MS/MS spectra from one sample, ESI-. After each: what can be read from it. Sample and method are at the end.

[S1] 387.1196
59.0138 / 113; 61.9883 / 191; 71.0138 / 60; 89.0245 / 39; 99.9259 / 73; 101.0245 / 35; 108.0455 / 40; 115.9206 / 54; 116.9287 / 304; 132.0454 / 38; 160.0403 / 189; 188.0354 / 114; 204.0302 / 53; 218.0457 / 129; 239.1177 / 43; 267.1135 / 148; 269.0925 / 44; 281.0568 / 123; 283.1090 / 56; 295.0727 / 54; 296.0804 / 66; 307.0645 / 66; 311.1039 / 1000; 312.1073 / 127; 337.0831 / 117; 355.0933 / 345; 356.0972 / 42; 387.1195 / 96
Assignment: Ion formula C19H19N2O7-; adduct and structure open. CE 27.5.
Peaks:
- 387.1195 C19H19N2O7- (precursor)
- 337.0831 C18H13N2O5-
- 311.1039 C17H15N2O4-
- 295.0727 C16H11N2O4-
- 283.1090 C16H15N2O3-
- 281.0568 C15H9N2O4-
- 218.0457 C11H8NO4-
- 204.0302 C10H6NO4-
- 188.0354 C10H6NO3-
- 160.0403 C9H6NO2-
- 108.0455 C6H6NO-
- 71.0138 C3H3O2-
- 59.0138 C2H3O2-

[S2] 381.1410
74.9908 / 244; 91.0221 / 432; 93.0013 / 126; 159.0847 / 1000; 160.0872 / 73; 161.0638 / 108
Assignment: No confident match or formula. CE 27.5.

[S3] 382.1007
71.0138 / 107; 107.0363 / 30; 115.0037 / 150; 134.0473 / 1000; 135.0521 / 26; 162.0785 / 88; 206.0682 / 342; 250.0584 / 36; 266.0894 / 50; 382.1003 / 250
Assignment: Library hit: S-N6-succinyladenosine; C14H17N5O8; [M-H]-; O=C(O)CC(Nc1ncnc2c1ncn2C1OC(CO)C(O)C1O)C(=O)O. Isomers are not excluded. Belongs to Nucleosides, nucleotides, and analogues / Purine nucleosides. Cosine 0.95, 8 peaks. CE 27.5.
Peaks:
- 382.1003 C14H16N5O8- (precursor)
- 250.0584 C9H8N5O4- from *n1cnc2c(NC(CC(=O)O)C(=O)O)ncnc21
- 115.0037 C4H3O4- from *C(CC(=O)O)C(=O)O
- 71.0138 C3H3O2-

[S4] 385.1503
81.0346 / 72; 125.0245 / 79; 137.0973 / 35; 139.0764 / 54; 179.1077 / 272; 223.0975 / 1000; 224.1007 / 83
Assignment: C18H25O9-; most likely C18H26O9 as [M-H]-. No structure assigned. Class: Organooxygen compounds. CE 27.5.
Peaks:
- 223.0975 C12H15O4-
- 179.1077 C11H15O2-
- 139.0764 C8H11O2-
- 125.0245 C6H5O3-
- 81.0346 C5H5O-

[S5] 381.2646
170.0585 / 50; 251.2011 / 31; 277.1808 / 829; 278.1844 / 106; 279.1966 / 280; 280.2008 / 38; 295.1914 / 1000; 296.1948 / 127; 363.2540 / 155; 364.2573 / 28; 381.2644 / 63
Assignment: C22H37O5-; most likely C22H38O5 as [M-H]-. No structure assigned. Class: Fatty Acyls. CE 27.5.
Peaks:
- 381.2644 C22H37O5- (precursor)
- 363.2540 C22H35O4-
- 295.1914 C17H27O4-
- 279.1966 C17H27O3-
- 277.1808 C17H25O3-

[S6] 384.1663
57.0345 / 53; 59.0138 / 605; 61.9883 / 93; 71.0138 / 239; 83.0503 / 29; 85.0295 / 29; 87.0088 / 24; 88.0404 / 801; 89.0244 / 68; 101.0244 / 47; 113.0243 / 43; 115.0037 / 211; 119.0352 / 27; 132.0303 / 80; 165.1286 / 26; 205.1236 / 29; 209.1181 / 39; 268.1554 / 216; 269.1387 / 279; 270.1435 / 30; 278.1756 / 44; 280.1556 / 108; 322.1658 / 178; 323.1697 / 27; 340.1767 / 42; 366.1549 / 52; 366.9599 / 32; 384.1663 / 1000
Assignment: Ion formula C18H26NO8-; adduct and structure open. CE 27.5.
Peaks:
- 384.1663 C18H26NO8- (precursor)
- 340.1767 C17H26NO6-
- 280.1556 C15H22NO4-
- 268.1554 C14H22NO4-
- 209.1181 C12H17O3-
- 132.0303 C4H6NO4-
- 115.0037 C4H3O4-
- 113.0243 C5H5O3-
- 101.0244 C4H5O3-
- 89.0244 C3H5O3-
- 88.0404 C3H6NO2-
- 71.0138 C3H3O2-
- 59.0138 C2H3O2-
- 57.0345 C3H5O-

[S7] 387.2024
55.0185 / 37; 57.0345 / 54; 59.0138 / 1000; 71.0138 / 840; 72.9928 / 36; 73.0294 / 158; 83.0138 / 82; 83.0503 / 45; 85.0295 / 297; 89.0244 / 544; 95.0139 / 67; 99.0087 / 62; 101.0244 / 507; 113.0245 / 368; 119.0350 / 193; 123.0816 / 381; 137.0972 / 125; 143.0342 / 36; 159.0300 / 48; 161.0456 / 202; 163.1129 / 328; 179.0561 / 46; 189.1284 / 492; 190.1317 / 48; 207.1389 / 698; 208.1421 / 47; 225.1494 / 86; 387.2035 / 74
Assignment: C19H31O8-; most likely C19H32O8 as [M-H]-. No structure assigned. CE 27.5.
Peaks:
- 387.2035 C19H31O8- (precursor)
- 225.1494 C13H21O3-
- 207.1389 C13H19O2-
- 189.1284 C13H17O-
- 179.0561 C6H11O6-
- 163.1129 C11H15O-
- 161.0456 C6H9O5-
- 159.0300 C6H7O5-
- 137.0972 C9H13O-
- 123.0816 C8H11O-
- 119.0350 C4H7O4-
- 113.0245 C5H5O3-
- 101.0244 C4H5O3-
- 99.0087 C4H3O3-
- 95.0139 C5H3O2-
- 89.0244 C3H5O3-
- 85.0295 C4H5O2-
- 83.0503 C5H7O-
- 83.0138 C4H3O2-
- 73.0294 C3H5O2-
- 71.0138 C3H3O2-
- 59.0138 C2H3O2-
- 57.0345 C3H5O-

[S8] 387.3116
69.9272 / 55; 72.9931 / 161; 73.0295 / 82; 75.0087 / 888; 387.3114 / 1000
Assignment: C22H43O5-; most likely C22H44O5 as [M-H]-. No structure assigned. CE 27.5.
Chance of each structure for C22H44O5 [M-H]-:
- 0.08 2-[2-(2-hexadecoxyethoxy)ethoxy]acetic acid, CCCCCCCCCCCCCCCCOCCOCCOCC(=O)O
- 0.05 CCCCCCCCCCCCCCCCCC(O)CC(O)C(O)C(=O)O (in silico)
- 0.87 something else
Peaks:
- 387.3114 C22H43O5- (precursor)
- 75.0087 C2H3O3-
- 73.0295 C3H5O2-
- 72.9931 C2HO3-

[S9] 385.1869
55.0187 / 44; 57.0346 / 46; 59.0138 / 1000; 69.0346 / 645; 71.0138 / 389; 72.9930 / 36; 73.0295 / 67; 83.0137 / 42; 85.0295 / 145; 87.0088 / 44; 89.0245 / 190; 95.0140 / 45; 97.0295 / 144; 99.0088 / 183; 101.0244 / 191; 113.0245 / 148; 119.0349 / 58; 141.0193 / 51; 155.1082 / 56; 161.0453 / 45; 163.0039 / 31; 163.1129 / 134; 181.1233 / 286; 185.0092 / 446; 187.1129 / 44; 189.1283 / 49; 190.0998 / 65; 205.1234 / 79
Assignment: C19H29O8-; most likely C19H30O8 as [M-H]-. No structure assigned. CE 27.5.
Peaks:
- 205.1234 C13H17O2-
- 189.1283 C13H17O-
- 187.1129 C13H15O-
- 185.0092 C7H5O6-
- 181.1233 C11H17O2-
- 163.1129 C11H15O-
- 161.0453 C6H9O5-
- 155.1082 C9H15O2-
- 141.0193 C6H5O4-
- 119.0349 C4H7O4-
- 113.0245 C5H5O3-
- 101.0244 C4H5O3-
- 99.0088 C4H3O3-
- 97.0295 C5H5O2-
- 95.0140 C5H3O2-
- 89.0245 C3H5O3-
- 87.0088 C3H3O3-
- 85.0295 C4H5O2-
- 83.0137 C4H3O2-
- 73.0295 C3H5O2-
- 71.0138 C3H3O2-
- 69.0346 C4H5O-
- 59.0138 C2H3O2-
- 57.0346 C3H5O-
- 55.0187 C3H3O-

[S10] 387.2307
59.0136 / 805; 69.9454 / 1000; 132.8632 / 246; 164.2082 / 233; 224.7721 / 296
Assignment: Unassigned. CE 27.5.

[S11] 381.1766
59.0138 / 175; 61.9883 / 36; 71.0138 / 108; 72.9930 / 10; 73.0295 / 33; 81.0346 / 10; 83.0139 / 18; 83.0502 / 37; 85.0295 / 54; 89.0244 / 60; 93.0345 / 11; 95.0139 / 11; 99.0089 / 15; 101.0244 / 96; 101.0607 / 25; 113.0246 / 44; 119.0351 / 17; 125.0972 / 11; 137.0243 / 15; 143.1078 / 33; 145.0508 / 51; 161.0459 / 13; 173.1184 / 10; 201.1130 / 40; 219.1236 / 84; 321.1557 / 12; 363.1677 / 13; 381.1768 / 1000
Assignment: Ion formula C16H29O10-; adduct and structure open. CE 27.5.
Peaks:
- 381.1768 C16H29O10- (precursor)
- 363.1677 C16H27O9-
- 321.1557 C14H25O8-
- 219.1236 C10H19O5-
- 201.1130 C10H17O4-
- 173.1184 C9H17O3-
- 161.0459 C6H9O5-
- 145.0508 C6H9O4-
- 143.1078 C8H15O2-
- 137.0243 C7H5O3-
- 125.0972 C8H13O-
- 119.0351 C4H7O4-
- 113.0246 C5H5O3-
- 101.0607 C5H9O2-
- 101.0244 C4H5O3-
- 99.0089 C4H3O3-
- 95.0139 C5H3O2-
- 93.0345 C6H5O-
- 89.0244 C3H5O3-
- 85.0295 C4H5O2-
- 83.0502 C5H7O-
- 83.0139 C4H3O2-
- 81.0346 C5H5O-
- 73.0295 C3H5O2-
- 72.9930 C2HO3-
- 71.0138 C3H3O2-
- 59.0138 C2H3O2-

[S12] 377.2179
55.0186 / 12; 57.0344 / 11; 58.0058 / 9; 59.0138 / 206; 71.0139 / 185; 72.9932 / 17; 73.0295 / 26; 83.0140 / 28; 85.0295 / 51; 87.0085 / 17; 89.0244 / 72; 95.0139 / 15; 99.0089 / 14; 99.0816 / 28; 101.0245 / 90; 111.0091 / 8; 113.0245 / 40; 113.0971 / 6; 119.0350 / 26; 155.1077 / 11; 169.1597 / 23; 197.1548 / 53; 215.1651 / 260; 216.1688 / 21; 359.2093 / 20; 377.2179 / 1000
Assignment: C18H33O8-; most likely C18H34O8 as [M-H]-. No structure assigned. Class: Fatty Acyls. CE 27.5.
Peaks:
- 377.2179 C18H33O8- (precursor)
- 359.2093 C18H31O7-
- 215.1651 C12H23O3-
- 197.1548 C12H21O2-
- 169.1597 C11H21O-
- 155.1077 C9H15O2-
- 119.0350 C4H7O4-
- 113.0245 C5H5O3-
- 101.0245 C4H5O3-
- 99.0816 C6H11O-
- 99.0089 C4H3O3-
- 95.0139 C5H3O2-
- 89.0244 C3H5O3-
- 87.0085 C3H3O3-
- 85.0295 C4H5O2-
- 83.0140 C4H3O2-
- 73.0295 C3H5O2-
- 72.9932 C2HO3-
- 71.0139 C3H3O2-
- 59.0138 C2H3O2-
- 57.0344 C3H5O-
- 55.0186 C3H3O-

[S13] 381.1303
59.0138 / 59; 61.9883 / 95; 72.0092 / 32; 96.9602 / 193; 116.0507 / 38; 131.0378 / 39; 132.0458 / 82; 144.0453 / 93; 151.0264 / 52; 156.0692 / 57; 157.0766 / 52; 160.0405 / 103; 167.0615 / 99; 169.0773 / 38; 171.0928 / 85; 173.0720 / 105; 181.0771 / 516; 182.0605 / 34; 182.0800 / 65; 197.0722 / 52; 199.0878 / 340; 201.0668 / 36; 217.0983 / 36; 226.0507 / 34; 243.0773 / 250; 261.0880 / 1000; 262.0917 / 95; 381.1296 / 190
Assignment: C17H21N2O8-; most likely C17H22N2O8 as [M-H]-. No structure assigned. CE 27.5.
Chance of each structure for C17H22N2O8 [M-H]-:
- 0.16 NC(Cc1c(C2(O)OC(CO)C(O)C(O)C2O)[nH]c2ccccc12)C(=O)O
- 0.84 something else
Peaks:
- 381.1296 C17H21N2O8- (precursor)
- 261.0880 C13H13N2O4-
- 243.0773 C13H11N2O3-
- 199.0878 C12H11N2O-
- 197.0722 C12H9N2O-
- 181.0771 C12H9N2-
- 173.0720 C10H9N2O-
- 171.0928 C11H11N2-
- 167.0615 C11H7N2-
- 160.0405 C9H6NO2-
- 144.0453 C9H6NO-
- 132.0458 C8H6NO-
- 59.0138 C2H3O2-

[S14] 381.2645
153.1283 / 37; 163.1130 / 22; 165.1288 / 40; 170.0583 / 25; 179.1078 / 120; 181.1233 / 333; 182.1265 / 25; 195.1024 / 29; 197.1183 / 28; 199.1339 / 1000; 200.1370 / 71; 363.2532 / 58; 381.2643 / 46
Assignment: Ion formula C22H37O5-; adduct and structure open. CE 27.5.
Peaks:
- 381.2643 C22H37O5- (precursor)
- 199.1339 C11H19O3-
- 181.1233 C11H17O2-
- 179.1078 C11H15O2-
- 165.1288 C11H17O-

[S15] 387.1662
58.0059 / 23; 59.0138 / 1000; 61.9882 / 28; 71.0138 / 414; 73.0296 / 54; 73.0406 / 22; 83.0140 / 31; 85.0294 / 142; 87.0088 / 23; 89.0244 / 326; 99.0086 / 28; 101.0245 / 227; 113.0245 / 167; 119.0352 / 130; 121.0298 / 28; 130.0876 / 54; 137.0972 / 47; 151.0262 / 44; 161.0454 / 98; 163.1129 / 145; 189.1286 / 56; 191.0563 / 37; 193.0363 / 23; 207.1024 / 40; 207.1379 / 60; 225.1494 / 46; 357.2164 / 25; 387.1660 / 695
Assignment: C18H27O9-; most likely C18H28O9 as [M-H]-. No structure assigned. Class: Fatty Acyls. CE 27.5.
Chance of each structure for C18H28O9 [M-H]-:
- 0.30 12:4+3O fatty acyl hexoside, O=C(O)CC1CCC(=O)C1CC=CCCOC1OC(CO)C(O)C(O)C1O
- 0.07 CC=CC(CC1C(=O)CCC1CC(=O)O)OC1OC(CO)C(O)C(O)C1O
- 0.05 beta-Glucopyranosyl-11-hydroxyjasmonic acid, CC(C=CCC1C(=O)CCC1CC(=O)O)OC1OC(CO)C(O)C(O)C1O
- 0.04 O=C(O)CC1CCC(=O)C1CC=CCCOC1C(CO)OC(O)C(O)C1O
- 0.04 CCC=CCC1C(=O)CC(OC2OC(CO)C(O)C(O)C2O)C1CC(=O)O
- 0.50 something else
Peaks:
- 387.1660 C18H27O9- (precursor)
- 225.1494 C13H21O3-
- 207.1024 C12H15O3-
- 189.1286 C13H17O-
- 163.1129 C11H15O-
- 161.0454 C6H9O5-
- 151.0262 C4H7O6-
- 137.0972 C9H13O-
- 119.0352 C4H7O4-
- 113.0245 C5H5O3-
- 101.0245 C4H5O3-
- 89.0244 C3H5O3-
- 85.0294 C4H5O2-
- 73.0296 C3H5O2-
- 71.0138 C3H3O2-
- 59.0138 C2H3O2-

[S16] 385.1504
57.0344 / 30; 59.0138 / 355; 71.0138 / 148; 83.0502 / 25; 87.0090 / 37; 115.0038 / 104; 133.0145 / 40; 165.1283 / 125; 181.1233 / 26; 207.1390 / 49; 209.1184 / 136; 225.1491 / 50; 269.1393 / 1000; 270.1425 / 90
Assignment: C18H25O9-; most likely C18H26O9 as [M-H]-. No structure assigned. CE 27.5.
Peaks:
- 269.1393 C14H21O5-
- 209.1184 C12H17O3-
- 207.1390 C13H19O2-
- 165.1283 C11H17O-
- 133.0145 C4H5O5-
- 115.0038 C4H3O4-
- 71.0138 C3H3O2-
- 59.0138 C2H3O2-

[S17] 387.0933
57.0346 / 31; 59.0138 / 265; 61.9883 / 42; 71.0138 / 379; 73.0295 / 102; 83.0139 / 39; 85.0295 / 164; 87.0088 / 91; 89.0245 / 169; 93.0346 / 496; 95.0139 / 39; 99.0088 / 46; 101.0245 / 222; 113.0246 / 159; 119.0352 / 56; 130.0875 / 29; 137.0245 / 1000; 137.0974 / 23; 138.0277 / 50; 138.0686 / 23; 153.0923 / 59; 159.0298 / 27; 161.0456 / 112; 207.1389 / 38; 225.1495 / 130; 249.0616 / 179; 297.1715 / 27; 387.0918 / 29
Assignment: C16H19O11-; most likely C16H20O11 as [M-H]-. No structure assigned. CE 27.5.
Peaks:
- 387.0918 C16H19O11- (precursor)
- 249.0616 C9H13O8-
- 161.0456 C6H9O5-
- 153.0923 C9H13O2-
- 137.0245 C7H5O3-
- 119.0352 C4H7O4-
- 113.0246 C5H5O3-
- 101.0245 C4H5O3-
- 99.0088 C4H3O3-
- 93.0346 C6H5O-
- 89.0245 C3H5O3-
- 87.0088 C3H3O3-
- 85.0295 C4H5O2-
- 73.0295 C3H5O2-
- 71.0138 C3H3O2-
- 59.0138 C2H3O2-

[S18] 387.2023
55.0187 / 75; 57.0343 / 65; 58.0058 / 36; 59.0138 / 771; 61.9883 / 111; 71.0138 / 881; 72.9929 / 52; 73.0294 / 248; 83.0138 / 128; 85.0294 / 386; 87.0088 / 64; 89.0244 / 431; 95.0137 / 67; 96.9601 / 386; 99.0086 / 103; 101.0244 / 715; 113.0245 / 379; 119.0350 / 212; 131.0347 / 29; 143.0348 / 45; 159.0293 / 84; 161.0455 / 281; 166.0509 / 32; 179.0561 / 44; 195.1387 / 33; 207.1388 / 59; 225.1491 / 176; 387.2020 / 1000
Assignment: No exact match. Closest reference: 2-(6-hydroxy-2,6-dimethylocta-2,7-dienoxy)-6-(hydroxymethyl)oxane-3,4,5-triol, C=CC(C)(O)CCC=C(C)COC1OC(CO)C(O)C(O)C1O ([M-H]- 331.1762), shifted by +56.0262 (+C3H4O). (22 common, 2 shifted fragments) Likely C19H32O8, observed as [M-H]-. The link is tentative. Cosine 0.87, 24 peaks. CE 27.5.
Peaks:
- 387.2020 C19H31O8- (precursor)
- 207.1388 C13H19O2-
- 161.0455 C6H9O5-
- 143.0348 C6H7O4-
- 131.0347 C5H7O4-
- 119.0350 C4H7O4-
- 113.0245 C5H5O3-
- 101.0244 C4H5O3-
- 99.0086 C4H3O3-
- 95.0137 C5H3O2-
- 89.0244 C3H5O3-
- 87.0088 C3H3O3-
- 85.0294 C4H5O2-
- 83.0138 C4H3O2-
- 73.0294 C3H5O2-
- 72.9929 C2HO3-
- 71.0138 C3H3O2-
- 59.0138 C2H3O2-
- 57.0343 C3H5O-
- 55.0187 C3H3O-

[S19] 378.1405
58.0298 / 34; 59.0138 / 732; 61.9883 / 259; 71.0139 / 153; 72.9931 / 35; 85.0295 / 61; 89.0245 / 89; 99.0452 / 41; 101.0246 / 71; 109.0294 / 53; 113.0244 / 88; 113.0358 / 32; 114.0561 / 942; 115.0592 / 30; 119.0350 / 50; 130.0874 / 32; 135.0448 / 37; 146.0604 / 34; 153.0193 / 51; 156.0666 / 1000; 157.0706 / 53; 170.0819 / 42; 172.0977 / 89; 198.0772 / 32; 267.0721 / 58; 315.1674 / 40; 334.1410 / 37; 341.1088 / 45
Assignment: Best ion formula, uncertain: C15H24NO10-. CE 27.5.
Peaks:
- 267.0721 C9H15O9-
- 172.0977 C8H14NO3-
- 170.0819 C8H12NO3-
- 156.0666 C7H10NO3-
- 153.0193 C7H5O4-
- 119.0350 C4H7O4-
- 114.0561 C5H8NO2-
- 113.0244 C5H5O3-
- 109.0294 C6H5O2-
- 101.0246 C4H5O3-
- 99.0452 C5H7O2-
- 89.0245 C3H5O3-
- 85.0295 C4H5O2-
- 71.0139 C3H3O2-
- 59.0138 C2H3O2-

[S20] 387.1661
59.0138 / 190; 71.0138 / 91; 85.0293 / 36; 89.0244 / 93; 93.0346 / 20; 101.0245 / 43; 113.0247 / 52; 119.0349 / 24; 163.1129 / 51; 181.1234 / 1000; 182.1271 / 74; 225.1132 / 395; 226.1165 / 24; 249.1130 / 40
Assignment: C18H27O9-; most likely C18H28O9 as [M-H]-. No structure assigned. CE 27.5.
Peaks:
- 225.1132 C12H17O4-
- 181.1234 C11H17O2-
- 163.1129 C11H15O-
- 113.0247 C5H5O3-
- 101.0245 C4H5O3-
- 89.0244 C3H5O3-
- 71.0138 C3H3O2-
- 59.0138 C2H3O2-

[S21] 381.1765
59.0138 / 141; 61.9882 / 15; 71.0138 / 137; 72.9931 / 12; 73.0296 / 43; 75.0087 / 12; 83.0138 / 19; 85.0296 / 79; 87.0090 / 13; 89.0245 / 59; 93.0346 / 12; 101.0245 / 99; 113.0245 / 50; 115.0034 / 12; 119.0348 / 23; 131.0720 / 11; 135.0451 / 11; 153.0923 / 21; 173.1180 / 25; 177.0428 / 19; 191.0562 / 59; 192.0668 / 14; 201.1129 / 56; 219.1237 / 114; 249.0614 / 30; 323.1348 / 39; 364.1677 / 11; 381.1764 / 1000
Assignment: Ion formula C16H29O10-; adduct and structure open. CE 27.5.
Peaks:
- 381.1764 C16H29O10- (precursor)
- 323.1348 C13H23O9-
- 249.0614 C9H13O8-
- 219.1237 C10H19O5-
- 201.1129 C10H17O4-
- 191.0562 C7H11O6-
- 173.1180 C9H17O3-
- 153.0923 C9H13O2-
- 135.0451 C8H7O2-
- 131.0720 C6H11O3-
- 119.0348 C4H7O4-
- 115.0034 C4H3O4-
- 113.0245 C5H5O3-
- 101.0245 C4H5O3-
- 93.0346 C6H5O-
- 89.0245 C3H5O3-
- 87.0090 C3H3O3-
- 85.0296 C4H5O2-
- 83.0138 C4H3O2-
- 75.0087 C2H3O3-
- 73.0296 C3H5O2-
- 72.9931 C2HO3-
- 71.0138 C3H3O2-
- 59.0138 C2H3O2-

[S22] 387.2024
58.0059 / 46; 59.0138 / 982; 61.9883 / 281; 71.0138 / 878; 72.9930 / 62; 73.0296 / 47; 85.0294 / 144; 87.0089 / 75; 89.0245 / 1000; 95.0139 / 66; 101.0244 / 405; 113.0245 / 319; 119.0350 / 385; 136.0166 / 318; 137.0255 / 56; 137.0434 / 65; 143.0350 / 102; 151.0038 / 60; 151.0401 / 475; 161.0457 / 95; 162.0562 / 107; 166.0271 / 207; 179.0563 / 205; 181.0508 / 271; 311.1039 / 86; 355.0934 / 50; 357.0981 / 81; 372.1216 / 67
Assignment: Level 3: related to the [M-H]- ion of 2-(6-hydroxy-2,6-dimethylocta-2,7-dienoxy)-6-(hydroxymethyl)oxane-3,4,5-triol, C=CC(C)(O)CCC=C(C)COC1OC(CO)C(O)C(O)C1O, with +C3H4O (+56.0262 Da). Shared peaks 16, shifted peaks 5. Likely C19H32O8, observed as [M-H]-. The link is tentative. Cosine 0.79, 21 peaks. CE 27.5.
Peaks:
- 181.0508 C9H9O4-
- 161.0457 C6H9O5-
- 151.0401 C8H7O3-
- 143.0350 C6H7O4-
- 119.0350 C4H7O4-
- 113.0245 C5H5O3-
- 101.0244 C4H5O3-
- 95.0139 C5H3O2-
- 89.0245 C3H5O3-
- 87.0089 C3H3O3-
- 85.0294 C4H5O2-
- 73.0296 C3H5O2-
- 72.9930 C2HO3-
- 71.0138 C3H3O2-
- 59.0138 C2H3O2-

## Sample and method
Species named by the depositors: Lycium chinense
Acquired on: Q Exactive
Project: Reference metabolome of Lycium chinense, several tissues, redundant spectra removed
